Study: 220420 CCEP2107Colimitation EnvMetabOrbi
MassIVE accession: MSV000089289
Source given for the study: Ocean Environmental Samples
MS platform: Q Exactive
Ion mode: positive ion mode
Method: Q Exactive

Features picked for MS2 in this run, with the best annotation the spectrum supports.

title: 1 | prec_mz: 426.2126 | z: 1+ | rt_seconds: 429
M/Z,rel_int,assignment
117.055,35,C5H9O3+
169.122,40,C10H17O2+
331.154,47,C19H23O5+ (C2H9NO3 lost)
345.170,52,C20H25O5+ (CH7NO3 lost)
359.149,54,C20H23O6+ (CH9NO2 lost)
363.180,40,C20H27O6+ (CH5NO2 lost)
373.164,44,C21H25O6+ (2 H2O + NH3 lost)
377.160,48,C20H25O7+ (CH7NO lost)
391.175,100,C21H27O7+ (H2O + NH3 lost)
409.185,55,C21H29O8+ (NH3 lost)
Interpretation: Ion C21H32NO8+, likely [M+NH4]+ of C21H28O8; structure open.

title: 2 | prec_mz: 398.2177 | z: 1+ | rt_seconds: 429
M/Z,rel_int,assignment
89.060,37,C4H9O2+
111.081,16,C7H11O+
133.086,24,C6H13O3+
143.107,15,C8H15O2+
155.107,100,C9H15O2+
239.148,15,
317.175,18,C19H25O4+ (CH7NO3 lost)
345.170,22,C20H25O5+ (2 H2O + NH3 lost)
363.181,40,C20H27O6+ (H2O + NH3 lost)
381.192,21,C20H29O7+ (NH3 lost)
Interpretation: Ion C20H32NO7+, likely [M+NH4]+ of C20H28O7; structure open.

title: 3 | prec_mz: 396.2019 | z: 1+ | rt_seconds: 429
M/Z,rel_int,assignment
137.060,32,C8H9O2+
301.144,36,C18H21O4+ (C2H9NO3 lost)
315.159,50,C19H23O4+ (CH7NO3 lost)
319.154,31,C18H23O5+ (C2H7NO2 lost)
333.170,55,C19H25O5+ (CH5NO2 lost)
343.154,41,C20H23O5+ (2 H2O + NH3 lost)
347.149,34,C19H23O6+ (CH7NO lost)
361.164,100,C20H25O6+ (H2O + NH3 lost)
361.203,41,
379.175,85,C20H27O7+ (NH3 lost)
Interpretation: Ion C20H30NO7+, likely [M+NH4]+ of C20H26O7; structure open.

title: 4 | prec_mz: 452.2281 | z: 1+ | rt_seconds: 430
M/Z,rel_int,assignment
133.101,29,C10H13+
339.159,29,C21H23O4+
353.174,34,C22H25O4+ (CH9NO4 lost)
357.170,38,C21H25O5+ (C2H9NO3 lost)
371.185,59,C22H27O5+ (CH7NO3 lost)
389.199,43,
399.176,54,
403.177,28,C22H27O7+ (CH7NO lost)
417.191,100,C23H29O7+ (H2O + NH3 lost)
435.205,75,
Interpretation: Ion C23H34NO8+, likely [M+NH4]+ of C23H30O8; structure open.

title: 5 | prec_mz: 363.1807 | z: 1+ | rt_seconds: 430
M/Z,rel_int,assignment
145.102,26,C11H13+
171.117,25,C13H15+
257.153,30,C17H21O2+
285.149,35,C18H21O3+ (C2H6O3 lost)
299.164,41,C19H23O3+ (CH2O2 + H2O lost)
317.175,28,C19H25O4+ (CH2O2 lost)
327.159,43,C20H23O4+ (2 H2O lost)
345.170,76,C20H25O5+ (H2O lost)
346.171,28,
363.180,100,C20H27O6+ (precursor)
Interpretation: The ion is C20H27O6+.
